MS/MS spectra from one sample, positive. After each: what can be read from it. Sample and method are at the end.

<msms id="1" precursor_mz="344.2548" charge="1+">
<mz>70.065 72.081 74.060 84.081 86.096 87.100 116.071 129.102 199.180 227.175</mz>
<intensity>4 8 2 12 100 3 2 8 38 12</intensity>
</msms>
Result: Ion C17H34N3O4+, likely [M+H]+ of C17H33N3O4; structure open. Confidence 0.97. Observed at 2.6 min.
Annotated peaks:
227.175 C12H23N2O2+ (C5H11NO2 lost)
199.180 C11H23N2O+ (C6H11NO3 lost)
129.102 C6H13N2O+
86.096 C5H12N+
84.081 C5H10N+
72.081 C4H10N+
70.065 C4H8N+

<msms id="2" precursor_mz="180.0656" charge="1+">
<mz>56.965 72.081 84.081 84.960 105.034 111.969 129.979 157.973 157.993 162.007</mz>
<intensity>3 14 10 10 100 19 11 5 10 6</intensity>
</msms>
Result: Composition C9H10NO3+; not identified further. Class: Benzene and substituted derivatives. Confidence 1.00. Observed at 1.3 min.
Annotated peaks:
105.034 C7H5O+ (C2H5NO2 lost)

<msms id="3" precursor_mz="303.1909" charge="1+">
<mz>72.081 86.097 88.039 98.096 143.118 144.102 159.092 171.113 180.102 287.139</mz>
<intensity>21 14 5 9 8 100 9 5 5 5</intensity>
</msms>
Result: Ion C14H27N2O5+, likely [M+H]+ of C14H26N2O5; structure open. Class: Carboxylic acids and derivatives. Confidence 0.93. Observed at 2.2 min.
Annotated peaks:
171.113 C8H15N2O2+ (C6H12O3 lost)
159.092 C10H11N2+ (C4H16O5 lost)
144.102 C7H14NO2+ (C7H13NO3 lost)
143.118 C7H15N2O+ (C7H12O4 lost)
98.096 C6H12N+
88.039 C3H6NO2+
86.097 C5H12N+
72.081 C4H10N+

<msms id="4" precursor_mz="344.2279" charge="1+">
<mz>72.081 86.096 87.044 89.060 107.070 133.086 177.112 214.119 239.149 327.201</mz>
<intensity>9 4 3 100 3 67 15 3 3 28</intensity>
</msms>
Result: Best structure, with high confidence: heptaethylene glycol, OCCOCCOCCOCCOCCOCCOCCO (C14H30O8, [M+NH4]+). Class: Organooxygen compounds. Confidence 0.96. Observed at 2.2 min.
Annotated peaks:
327.201 C14H31O8+ (NH3 lost)
177.112 C8H17O4+ (piece *CCOCCOCCOCCO)
133.086 C6H13O3+ (piece *CCOCCOCCO)
89.060 C4H9O2+ (piece *CCOCCO)
Structure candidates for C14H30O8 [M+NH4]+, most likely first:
heptaethylene glycol, OCCOCCOCCOCCOCCOCCOCCO: 96%
something else: 4%

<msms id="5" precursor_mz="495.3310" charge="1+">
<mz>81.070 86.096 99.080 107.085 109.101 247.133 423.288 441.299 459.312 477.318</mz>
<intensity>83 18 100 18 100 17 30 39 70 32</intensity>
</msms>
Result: Formula only (level 4): ion C28H47O7+; adduct uncertain. Observed at 3.3 min.
Annotated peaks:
459.312 C28H43O5+ (2 H2O lost)
441.299 C28H41O4+ (3 H2O lost)
423.288 C28H39O3+ (H8O4 lost)
247.133 C15H19O3+
109.101 C8H13+
107.085 C8H11+
99.080 C6H11O+
81.070 C6H9+

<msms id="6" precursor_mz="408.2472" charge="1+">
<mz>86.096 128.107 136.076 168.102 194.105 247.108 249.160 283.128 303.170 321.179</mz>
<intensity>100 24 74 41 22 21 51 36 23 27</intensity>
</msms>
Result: Ion C21H34N3O5+, likely [M+H]+ of C21H33N3O5; structure open. Confidence 0.96. Observed at 3.0 min.
Annotated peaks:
303.170 C17H23N2O3+ (C4H11NO2 lost)
283.128 C13H19N2O5+ (C8H15N lost)
249.160 C14H21N2O2+ (C7H13NO3 lost)
247.108 C13H15N2O3+ (C8H19NO2 lost)
194.105 C10H14N2O2+•
168.102 C9H14NO2+
136.076 C8H10NO+
128.107 C7H14NO+
86.096 C5H12N+

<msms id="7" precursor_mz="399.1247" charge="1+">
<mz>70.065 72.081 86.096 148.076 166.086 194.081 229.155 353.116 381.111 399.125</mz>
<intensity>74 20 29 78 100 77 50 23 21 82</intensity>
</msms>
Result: Ion C13H23N2O12+; neutral C13H22N2O12, RDBE 4; structure open. Observed at 2.5 min.
Annotated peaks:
399.125 precursor
194.081 C10H12NO3+
166.086 C9H12NO2+
148.076 C9H10NO+
86.096 C5H12N+
72.081 C4H10N+
70.065 C4H8N+

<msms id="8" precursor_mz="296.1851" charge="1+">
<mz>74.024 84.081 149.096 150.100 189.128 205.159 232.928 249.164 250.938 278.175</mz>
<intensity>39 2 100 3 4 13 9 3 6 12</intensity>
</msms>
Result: Ion C16H26NO4+, likely [M+H]+ of C16H25NO4; structure open. Confidence 0.89. Observed at 3.0 min.
Annotated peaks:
278.175 C16H24NO3+ (H2O lost)
205.159 C14H21O+ (C2H5NO3 lost)
149.096 C10H13O+ (C6H13NO3 lost)
74.024 C2H4NO2+

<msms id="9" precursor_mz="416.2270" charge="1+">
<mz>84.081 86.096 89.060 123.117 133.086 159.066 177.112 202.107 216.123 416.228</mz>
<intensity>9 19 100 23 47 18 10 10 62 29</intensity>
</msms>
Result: Ion C20H34NO8+, likely [M+H]+ of C20H33NO8; structure open. Confidence 0.91. Observed at 2.6 min.
Annotated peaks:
416.228 precursor
216.123 C10H18NO4+
202.107 C9H16NO4+
177.112 C8H17O4+
159.066 C7H11O4+
133.086 C6H13O3+
123.117 C9H15+
89.060 C4H9O2+
86.096 C5H12N+
84.081 C5H10N+

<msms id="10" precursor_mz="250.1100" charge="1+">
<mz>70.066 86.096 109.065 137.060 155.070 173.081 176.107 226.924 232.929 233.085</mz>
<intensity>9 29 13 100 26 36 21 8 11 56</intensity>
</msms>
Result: Composition C10H20NO4S+; not identified further. Confidence 0.98. Observed at 1.0 min.
Annotated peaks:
233.085 C10H17O4S+ (NH3 lost)
173.081 C8H13O4+ (C2H7NS lost)
155.070 C8H11O3+ (C2H9NOS lost)
137.060 C8H9O2+ (C2H11NO2S lost)
109.065 C7H9O+ (C3H11NO3S lost)

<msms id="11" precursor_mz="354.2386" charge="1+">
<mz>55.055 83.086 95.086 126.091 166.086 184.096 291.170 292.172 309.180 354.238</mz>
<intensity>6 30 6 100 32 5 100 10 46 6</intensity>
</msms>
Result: Composition C18H32N3O4+; not identified further. Confidence 0.96. Observed at 3.3 min.
Annotated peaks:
354.238 precursor
309.180 C16H25N2O4+ (C2H7N lost)
291.170 C16H23N2O3+ (C2H9NO lost)
184.096 C9H14NO3+ (C9H18N2O lost)
166.086 C9H12NO2+ (C9H20N2O2 lost)
126.091 C7H12NO+
95.086 C7H11+
83.086 C6H11+
55.055 C4H7+

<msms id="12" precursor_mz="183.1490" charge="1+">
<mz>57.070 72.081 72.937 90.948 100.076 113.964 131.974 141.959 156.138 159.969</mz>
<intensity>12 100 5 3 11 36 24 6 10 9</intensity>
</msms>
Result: Ion C10H19N2O+, likely [M+H]+ of C10H18N2O; structure open. Confidence 0.97. Observed at 3.2 min.
Annotated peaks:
156.138 C9H18NO+ (HCN lost)
100.076 C5H10NO+ (C5H9N lost)
72.081 C4H10N+ (C6H9NO lost)
57.070 C4H9+ (C6H10N2O lost)

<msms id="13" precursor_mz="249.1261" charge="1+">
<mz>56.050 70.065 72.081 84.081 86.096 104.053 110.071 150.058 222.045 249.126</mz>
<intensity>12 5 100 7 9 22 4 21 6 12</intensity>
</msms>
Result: Ion C10H21N2O3S+, likely [M+H]+ of C10H20N2O3S; structure open. Class: Carboxylic acids and derivatives. Confidence 0.97. Observed at 0.5 min.
Annotated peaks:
249.126 precursor
150.058 C5H12NO2S+ (C5H9NO lost)
104.053 C4H10NS+ (C6H11NO3 lost)
86.096 C5H12N+ (C5H9NO3S lost)
84.081 C5H10N+ (C5H11NO3S lost)
72.081 C4H10N+ (C6H11NO3S lost)
70.065 C4H8N+ (C6H13NO3S lost)
56.050 C3H6N+ (C7H15NO3S lost)

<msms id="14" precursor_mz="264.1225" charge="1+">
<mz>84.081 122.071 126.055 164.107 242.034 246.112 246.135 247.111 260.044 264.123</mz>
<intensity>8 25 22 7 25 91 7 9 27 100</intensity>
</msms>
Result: Composition C14H18NO4+; not identified further. Confidence 0.91. Observed at 0.7 min.
Annotated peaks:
264.123 precursor
246.112 C14H16NO3+ (H2O lost)
164.107 C10H14NO+ (C4H4O3 lost)
126.055 C6H8NO2+ (C8H10O2 lost)
84.081 C5H10N+ (C9H8O4 lost)

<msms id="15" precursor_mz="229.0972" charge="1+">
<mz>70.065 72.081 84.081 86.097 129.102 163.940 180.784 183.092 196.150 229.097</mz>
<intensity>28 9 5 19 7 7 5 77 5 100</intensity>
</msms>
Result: Ion C13H13N2O2+, likely [M+H]+ of C13H12N2O2; structure open. Confidence 0.90. Observed at 2.3 min.
Annotated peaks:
229.097 precursor
183.092 C12H11N2+ (CH2O2 lost)
70.065 C4H8N+ (C9H5NO2 lost)
Structure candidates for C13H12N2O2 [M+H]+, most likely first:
1,4,5,10-tetrahydrophenazine-1-carboxylic acid, O=C(O)C1C=CCC2=C1Nc1ccccc1N2: 21%
CC1=NC(C(=O)O)Cc2c1[nH]c1ccccc21: 10%
something else: 69%

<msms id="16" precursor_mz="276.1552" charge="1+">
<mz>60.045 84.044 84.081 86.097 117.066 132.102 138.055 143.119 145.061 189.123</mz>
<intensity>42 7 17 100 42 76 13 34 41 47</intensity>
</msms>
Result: Ion C11H22N3O5+, likely [M+H]+ of C11H21N3O5; structure open. Class: Carboxylic acids and derivatives. Confidence 0.99. Observed at 0.7 min.
Annotated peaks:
189.123 C8H17N2O3+ (C3H5NO2 lost)
145.061 C5H9N2O3+ (C6H13NO2 lost)
143.119 C7H15N2O+ (C4H7NO4 lost)
138.055 C7H8NO2+ (C4H14N2O3 lost)
132.102 C6H14NO2+ (C5H8N2O3 lost)
117.066 C4H9N2O2+ (C7H13NO3 lost)
86.097 C5H12N+ (C6H10N2O5 lost)
84.081 C5H10N+ (C6H12N2O5 lost)
84.044 C4H6NO+ (C7H16N2O4 lost)
60.045 C2H6NO+
Structure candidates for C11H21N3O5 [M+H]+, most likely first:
Ser-Gly-Leu, CC(C)CC(NC(=O)CNC(=O)C(N)CO)C(=O)O: 45%
Ser-Gly-Ile, CCC(C)C(NC(=O)CNC(=O)C(N)CO)C(=O)O: 5%
something else: 50%

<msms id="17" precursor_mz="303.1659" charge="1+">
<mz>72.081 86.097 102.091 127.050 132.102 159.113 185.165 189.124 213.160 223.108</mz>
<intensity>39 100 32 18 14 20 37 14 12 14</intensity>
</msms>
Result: Ion C12H23N4O5+, likely [M+H]+ of C12H22N4O5; structure open. Confidence 0.97. Observed at 0.6 min.
Annotated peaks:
223.108 C11H15N2O3+ (CH8N2O2 lost)
213.160 C11H21N2O2+ (CH2N2O3 lost)
189.124 C8H17N2O3+ (C4H6N2O2 lost)
185.165 C10H21N2O+ (C2H2N2O4 lost)
159.113 C7H15N2O2+ (C5H8N2O3 lost)
132.102 C6H14NO2+ (C6H9N3O3 lost)
127.050 C5H7N2O2+ (C7H16N2O3 lost)
102.091 C5H12NO+
86.097 C5H12N+
72.081 C4H10N+
Structure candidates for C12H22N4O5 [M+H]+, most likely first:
Asn-Gly-Ile, CCC(C)C(NC(=O)CNC(=O)C(N)CC(N)=O)C(=O)O: 11%
Asn-Gly-Leu, CC(C)CC(NC(=O)CNC(=O)C(N)CC(N)=O)C(=O)O: 6%
something else: 83%

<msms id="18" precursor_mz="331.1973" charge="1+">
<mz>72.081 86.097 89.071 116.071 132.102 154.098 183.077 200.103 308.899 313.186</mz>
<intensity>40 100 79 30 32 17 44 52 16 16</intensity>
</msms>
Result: Ion C14H27N4O5+, likely [M+H]+ of C14H26N4O5; structure open. Confidence 0.97. Observed at 0.8 min.
Annotated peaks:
313.186 C14H25N4O4+ (H2O lost)
200.103 C8H14N3O3+ (C6H13NO2 lost)
183.077 C8H11N2O3+ (C6H16N2O2 lost)
154.098 C7H12N3O+ (C7H15NO4 lost)
132.102 C6H14NO2+ (C8H13N3O3 lost)
116.071 C5H10NO2+
89.071 C3H9N2O+
86.097 C5H12N+
72.081 C4H10N+

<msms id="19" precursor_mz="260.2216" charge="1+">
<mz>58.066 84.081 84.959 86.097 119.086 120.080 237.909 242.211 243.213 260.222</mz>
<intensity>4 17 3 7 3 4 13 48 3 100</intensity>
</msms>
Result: Composition C14H30NO3+; not identified further. Confidence 0.96. Observed at 2.5 min.
Annotated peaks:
260.222 precursor
242.211 C14H28NO2+ (H2O lost)
120.080 C8H10N+ (C6H20O3 lost)
119.086 C9H11+ (C5H19NO3 lost)
86.097 C5H12N+ (C9H18O3 lost)
84.081 C5H10N+ (C9H20O3 lost)
58.066 C3H8N+

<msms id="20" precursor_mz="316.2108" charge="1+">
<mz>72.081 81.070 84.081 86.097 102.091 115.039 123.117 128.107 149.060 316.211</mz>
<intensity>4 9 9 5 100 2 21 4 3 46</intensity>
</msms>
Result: Ion C16H30NO5+, likely [M+H]+ of C16H29NO5; structure open. Class: Fatty Acyls. Confidence 0.97. Observed at 1.9 min.
Annotated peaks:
316.211 precursor
123.117 C9H15+ (C7H15NO5 lost)
102.091 C5H12NO+
86.097 C5H12N+
84.081 C5H10N+
81.070 C6H9+
Structure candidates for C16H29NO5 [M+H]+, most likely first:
COC(=O)CCC(=O)OCCN1C(C)(C)CC(O)CC1(C)C: 10%
CC1(C)CC(OC(=O)CCCC(=O)O)CC(C)(C)N1CCO (in silico): 4%
COC(=O)CCC(=O)OC1CC(C)(C)N(CCO)C(C)(C)C1 (in silico): 4%
something else: 82%

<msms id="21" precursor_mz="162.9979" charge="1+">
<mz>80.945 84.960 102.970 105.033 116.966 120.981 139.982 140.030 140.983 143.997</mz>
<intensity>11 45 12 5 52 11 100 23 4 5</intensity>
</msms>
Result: Unknown. Observed at 0.6 min.

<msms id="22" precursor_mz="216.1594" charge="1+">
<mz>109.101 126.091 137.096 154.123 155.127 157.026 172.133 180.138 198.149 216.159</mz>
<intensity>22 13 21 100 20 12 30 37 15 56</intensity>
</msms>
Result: Ion C11H22NO3+, likely [M+H]+ of C11H21NO3; structure open. Confidence 0.73. Observed at 2.6 min.
Annotated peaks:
216.159 precursor
198.149 C11H20NO2+ (H2O lost)
180.138 C11H18NO+ (2 H2O lost)
172.133 C9H18NO2+ (C2H4O lost)
154.123 C9H16NO+ (C2H6O2 lost)
137.096 C9H13O+ (C2H9NO2 lost)
126.091 C7H12NO+ (C4H10O2 lost)
109.101 C8H13+ (C3H9NO3 lost)

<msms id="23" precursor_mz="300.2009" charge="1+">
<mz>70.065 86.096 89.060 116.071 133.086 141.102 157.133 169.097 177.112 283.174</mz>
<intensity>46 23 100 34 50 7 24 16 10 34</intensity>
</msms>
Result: Composition C12H30NO7+; not identified further. Class: Organooxygen compounds. Confidence 1.00. Observed at 1.4 min.
Annotated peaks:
283.174 C12H27O7+ (NH3 lost)
133.086 C6H13O3+ (C6H17NO4 lost)
89.060 C4H9O2+

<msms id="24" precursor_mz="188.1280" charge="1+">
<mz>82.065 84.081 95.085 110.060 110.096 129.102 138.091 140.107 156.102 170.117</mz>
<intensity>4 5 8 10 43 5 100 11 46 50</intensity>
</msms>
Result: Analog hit: prima-1 | O=C1C2CCN(CC2)C1(CO)CO | [M+H]+ | delta +2.0157 | +H2. That gives C9H17NO3 ([M+H]+). The scaffold is a hypothesis. Observed at 2.1 min.
Annotated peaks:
170.117 C9H16NO2+ (H2O lost)
156.102 C8H14NO2+ (CH4O lost)
140.107 C8H14NO+ (CH4O2 lost)
138.091 C8H12NO+ (CH6O2 lost)
110.096 C7H12N+ (C2H6O3 lost)
110.060 C6H8NO+ (C3H10O2 lost)
95.085 C7H11+ (C2H7NO3 lost)
84.081 C5H10N+ (C4H8O3 lost)
82.065 C5H8N+ (C4H10O3 lost)

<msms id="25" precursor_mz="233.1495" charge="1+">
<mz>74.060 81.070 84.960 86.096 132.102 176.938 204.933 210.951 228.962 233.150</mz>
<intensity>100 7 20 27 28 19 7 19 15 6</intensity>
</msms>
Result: Ion C10H21N2O4+, likely [M+H]+ of C10H20N2O4; structure open. Class: Carboxylic acids and derivatives. Confidence 0.98. Observed at 1.2 min.
Annotated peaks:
233.150 precursor
132.102 C6H14NO2+ (C4H7NO2 lost)
86.096 C5H12N+ (C5H9NO4 lost)
81.070 C6H9+ (C4H12N2O4 lost)
74.060 C3H8NO+ (C7H13NO3 lost)
Structure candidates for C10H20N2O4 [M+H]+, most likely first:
Threonylleucine, CC(C)CC(NC(=O)C(N)C(C)O)C(=O)O: 17%
Thr-Ile, CCC(C)C(NC(=O)C(N)C(C)O)C(=O)O: 8%
something else: 75%

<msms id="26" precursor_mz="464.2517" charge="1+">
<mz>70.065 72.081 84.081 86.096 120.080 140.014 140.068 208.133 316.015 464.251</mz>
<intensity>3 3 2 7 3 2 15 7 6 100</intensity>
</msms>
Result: Ion C25H35N3NaO4+, likely [M+Na]+ of C25H35N3O4; structure open. Class: Phenols. This ion alone may not settle the call. Confidence 0.91. Observed at 2.8 min.
Annotated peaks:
464.251 precursor
208.133 C12H18NO2+
140.068 C5H11NNaO2+
120.080 C8H10N+
86.096 C5H12N+
84.081 C5H10N+
72.081 C4H10N+
70.065 C4H8N+

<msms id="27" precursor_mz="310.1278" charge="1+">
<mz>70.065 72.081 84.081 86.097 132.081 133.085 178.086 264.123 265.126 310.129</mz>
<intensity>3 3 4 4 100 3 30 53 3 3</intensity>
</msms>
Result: Formula only (level 4): C15H19NO6, [M+H]+. Observed at 2.2 min.
Annotated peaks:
310.129 precursor
264.123 C14H18NO4+ (CH2O2 lost)
178.086 C10H12NO2+ (C5H8O4 lost)
132.081 C9H10N+ (C6H10O6 lost)

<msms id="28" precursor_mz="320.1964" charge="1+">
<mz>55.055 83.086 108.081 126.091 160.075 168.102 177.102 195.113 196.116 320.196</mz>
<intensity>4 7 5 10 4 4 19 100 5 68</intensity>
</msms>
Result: Best ion formula, uncertain: C17H26N3O3+. This ion alone may not settle the call. Confidence 0.55. Observed at 3.0 min.
Annotated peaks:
320.196 precursor
195.113 C10H15N2O2+ (C7H11NO lost)
177.102 C10H13N2O+ (C7H13NO2 lost)
168.102 C9H14NO2+ (C8H12N2O lost)
160.075 C10H10NO+ (C7H16N2O2 lost)
126.091 C7H12NO+ (C10H14N2O2 lost)
108.081 C7H10N+
83.086 C6H11+
55.055 C4H7+

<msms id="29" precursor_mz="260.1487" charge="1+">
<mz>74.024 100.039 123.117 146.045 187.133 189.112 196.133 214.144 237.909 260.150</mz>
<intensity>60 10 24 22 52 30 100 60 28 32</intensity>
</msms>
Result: Ion C12H22NO5+, likely [M+H]+ of C12H21NO5; structure open. Confidence 0.96. Observed at 2.1 min.
Annotated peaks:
260.150 precursor
214.144 C11H20NO3+ (CH2O2 lost)
196.133 C11H18NO2+ (CH2O2 + H2O lost)
189.112 C9H17O4+ (C3H5NO lost)
187.133 C10H19O3+ (C2H3NO2 lost)
146.045 C5H8NO4+ (C7H14O lost)
123.117 C9H15+ (C3H7NO5 lost)
100.039 C4H6NO2+ (C8H16O3 lost)
74.024 C2H4NO2+ (C10H18O3 lost)

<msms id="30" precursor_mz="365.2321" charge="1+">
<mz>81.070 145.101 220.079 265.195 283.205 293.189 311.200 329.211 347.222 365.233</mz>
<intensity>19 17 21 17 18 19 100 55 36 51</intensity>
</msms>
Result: Ion C21H33O5+, likely [M+H]+ of C21H32O5; structure open. Confidence 0.85. Observed at 3.0 min.
Annotated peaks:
365.233 precursor
347.222 C21H31O4+ (H2O lost)
329.211 C21H29O3+ (2 H2O lost)
311.200 C21H27O2+ (3 H2O lost)
293.189 C21H25O+ (H8O4 lost)
283.205 C20H27O+ (CH6O4 lost)
265.195 C20H25+ (CH8O5 lost)
145.101 C11H13+
81.070 C6H9+
Structure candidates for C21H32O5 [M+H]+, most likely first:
3a,11b,21-Trihydroxy-20-oxo-5b-pregnan-18-al, CC12CCC(O)CC1CCC1C2C(O)CC2(C=O)C(C(=O)CO)CCC12: 27%
Tetrahydrocortisone, CC12CCC(O)CC1CCC1C2C(=O)CC2(C)C1CCC2(O)C(=O)CO: 16%
Tetrahydroaldosterone, CC12CCC(O)CC1CCC1C2C2CC3(C(O)O2)C(C(=O)CO)CCC13: 5%
something else: 52%

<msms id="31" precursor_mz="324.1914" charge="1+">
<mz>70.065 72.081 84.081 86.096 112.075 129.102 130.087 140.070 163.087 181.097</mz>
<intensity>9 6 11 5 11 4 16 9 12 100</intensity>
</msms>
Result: Level 4: C16H25N3O4 | [M+H]+. Observed at 2.4 min.
Annotated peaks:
181.097 C9H13N2O2+ (C7H13NO2 lost)
163.087 C9H11N2O+ (C7H15NO3 lost)
140.070 C7H10NO2+ (C9H16N2O2 lost)
130.087 C6H12NO2+ (C10H14N2O2 lost)
129.102 C6H13N2O+ (C10H13NO3 lost)
112.075 C6H10NO+
86.096 C5H12N+
84.081 C5H10N+
72.081 C4H10N+
70.065 C4H8N+

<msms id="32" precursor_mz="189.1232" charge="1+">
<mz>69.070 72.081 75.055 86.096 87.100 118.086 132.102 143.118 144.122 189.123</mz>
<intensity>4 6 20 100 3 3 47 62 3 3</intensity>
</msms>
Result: Ion C8H17N2O3+, likely [M+H]+ of C8H16N2O3; structure open. Class: Carboxylic acids and derivatives. Confidence 0.96. Observed at 0.5 min.
Annotated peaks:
189.123 precursor
143.118 C7H15N2O+ (CH2O2 lost)
132.102 C6H14NO2+ (C2H3NO lost)
86.096 C5H12N+ (C3H5NO3 lost)
75.055 C2H7N2O+ (C6H10O2 lost)
72.081 C4H10N+ (C4H7NO3 lost)
Structure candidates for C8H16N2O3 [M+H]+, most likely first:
Gly-Ile, CCC(C)C(NC(=O)CN)C(=O)O: 15%
Gly-Leu, CC(C)CC(NC(=O)CN)C(=O)O: 12%
something else: 73%

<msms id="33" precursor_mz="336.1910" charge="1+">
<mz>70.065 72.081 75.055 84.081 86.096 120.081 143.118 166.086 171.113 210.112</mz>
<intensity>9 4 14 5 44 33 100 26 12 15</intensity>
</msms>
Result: Ion C17H26N3O4+, likely [M+H]+ of C17H25N3O4; structure open. Confidence 0.97. Observed at 2.9 min.
Annotated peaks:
210.112 C11H16NO3+ (C6H10N2O lost)
171.113 C8H15N2O2+ (C9H11NO2 lost)
166.086 C9H12NO2+ (C8H14N2O2 lost)
143.118 C7H15N2O+ (C10H11NO3 lost)
120.081 C8H10N+
86.096 C5H12N+
84.081 C5H10N+
75.055 C2H7N2O+
72.081 C4H10N+
70.065 C4H8N+
Structure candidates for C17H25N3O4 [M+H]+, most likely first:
Gly-Leu-Phe, CC(C)CC(NC(=O)CN)C(=O)NC(Cc1ccccc1)C(=O)O: 20%
Leu-Gly-Phe, CC(C)CC(N)C(=O)NCC(=O)NC(Cc1ccccc1)C(=O)O: 5%
Val-Ala-Phe, CC(NC(=O)C(N)C(C)C)C(=O)NC(Cc1ccccc1)C(=O)O: 4%
something else: 71%

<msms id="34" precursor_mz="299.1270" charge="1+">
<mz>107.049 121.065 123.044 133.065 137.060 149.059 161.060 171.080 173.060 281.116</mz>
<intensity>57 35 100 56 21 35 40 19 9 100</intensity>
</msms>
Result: Composition C18H19O4+; not identified further. Confidence 1.00. Observed at 2.9 min.
Annotated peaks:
281.116 C18H17O3+ (H2O lost)
173.060 C11H9O2+ (C7H10O2 lost)
171.080 C12H11O+ (C6H8O3 lost)
161.060 C10H9O2+ (C8H10O2 lost)
149.059 C9H9O2+ (C9H10O2 lost)
137.060 C8H9O2+ (C10H10O2 lost)
133.065 C9H9O+ (C9H10O3 lost)
123.044 C7H7O2+ (C11H12O2 lost)
121.065 C8H9O+ (C10H10O3 lost)
107.049 C7H7O+ (C11H12O3 lost)

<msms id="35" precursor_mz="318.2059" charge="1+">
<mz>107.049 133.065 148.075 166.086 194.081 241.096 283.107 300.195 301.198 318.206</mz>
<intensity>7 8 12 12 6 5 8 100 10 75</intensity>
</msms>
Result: Composition C19H28NO3+; not identified further. Confidence 0.99. Observed at 3.2 min.
Annotated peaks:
318.206 precursor
300.195 C19H26NO2+ (H2O lost)
194.081 C10H12NO3+ (C9H16 lost)
166.086 C9H12NO2+ (C10H16O lost)
148.075 C9H10NO+ (C10H18O2 lost)
133.065 C9H9O+ (C10H19NO2 lost)
107.049 C7H7O+

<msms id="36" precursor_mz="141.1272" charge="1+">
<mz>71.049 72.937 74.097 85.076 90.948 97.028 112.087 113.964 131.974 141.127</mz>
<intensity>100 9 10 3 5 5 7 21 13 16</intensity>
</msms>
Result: Ion C9H17O+, likely [M+H]+ of C9H16O; structure open. Class: Organooxygen compounds. Confidence 0.98. Observed at 3.3 min.
Annotated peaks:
141.127 precursor
71.049 C4H7O+ (C5H10 lost)
Structure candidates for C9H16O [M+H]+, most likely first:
3-nonen-2-one, CCCCCC=CC(C)=O: 47%
nona-1,3-dien-1-ol, CCCCCC=CC=CO: 9%
6-methylocta-1,3-dien-1-ol, CCC(C)CC=CC=CO: 7%
6-methyloct-3-en-2-one, CCC(C)CC=CC(C)=O: 3%
something else: 34%

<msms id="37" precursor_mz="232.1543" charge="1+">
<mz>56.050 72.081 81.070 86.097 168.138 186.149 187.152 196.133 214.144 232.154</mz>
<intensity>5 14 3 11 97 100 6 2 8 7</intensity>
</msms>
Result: Composition C11H22NO4+; not identified further. Class: Carboxylic acids and derivatives. Confidence 1.00. Observed at 2.3 min.
Annotated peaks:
232.154 precursor
214.144 C11H20NO3+ (H2O lost)
186.149 C10H20NO2+ (CH2O2 lost)
168.138 C10H18NO+ (CH2O2 + H2O lost)
86.097 C5H12N+ (C6H10O4 lost)
72.081 C4H10N+ (C7H12O4 lost)
56.050 C3H6N+ (C8H16O4 lost)

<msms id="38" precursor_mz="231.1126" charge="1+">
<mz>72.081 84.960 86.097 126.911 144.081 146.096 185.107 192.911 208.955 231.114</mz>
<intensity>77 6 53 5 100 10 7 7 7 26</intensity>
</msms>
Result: Ion C13H15N2O2+, likely [M+H]+ of C13H14N2O2; structure open. Confidence 0.95. Observed at 1.6 min.
Annotated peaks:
231.114 precursor
185.107 C12H13N2+ (CH2O2 lost)
146.096 C10H12N+ (C3H3NO2 lost)
144.081 C10H10N+ (C3H5NO2 lost)
72.081 C4H10N+ (C9H5NO2 lost)
Structure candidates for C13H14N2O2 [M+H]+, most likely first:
CN1Cc2[nH]c3ccccc3c2CC1C(=O)O: 15%
Cc1cccc2c3c([nH]c12)CNC(C(=O)O)C3: 6%
Cc1ccc2[nH]c3c(c2c1)CC(C(=O)O)NC3: 5%
something else: 74%

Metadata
Species: Rattus norvegicus
Acquired on: maXis
Study design: Fecal metabolomics of male F344 rats fed a control diet or a prebiotic Test diet, sampled at postnatal days 70 and 91. Some rats were exposed to inescapable tail shock stress before the second sampling. The study asks whether diet and stress change the fecal metabolome.
This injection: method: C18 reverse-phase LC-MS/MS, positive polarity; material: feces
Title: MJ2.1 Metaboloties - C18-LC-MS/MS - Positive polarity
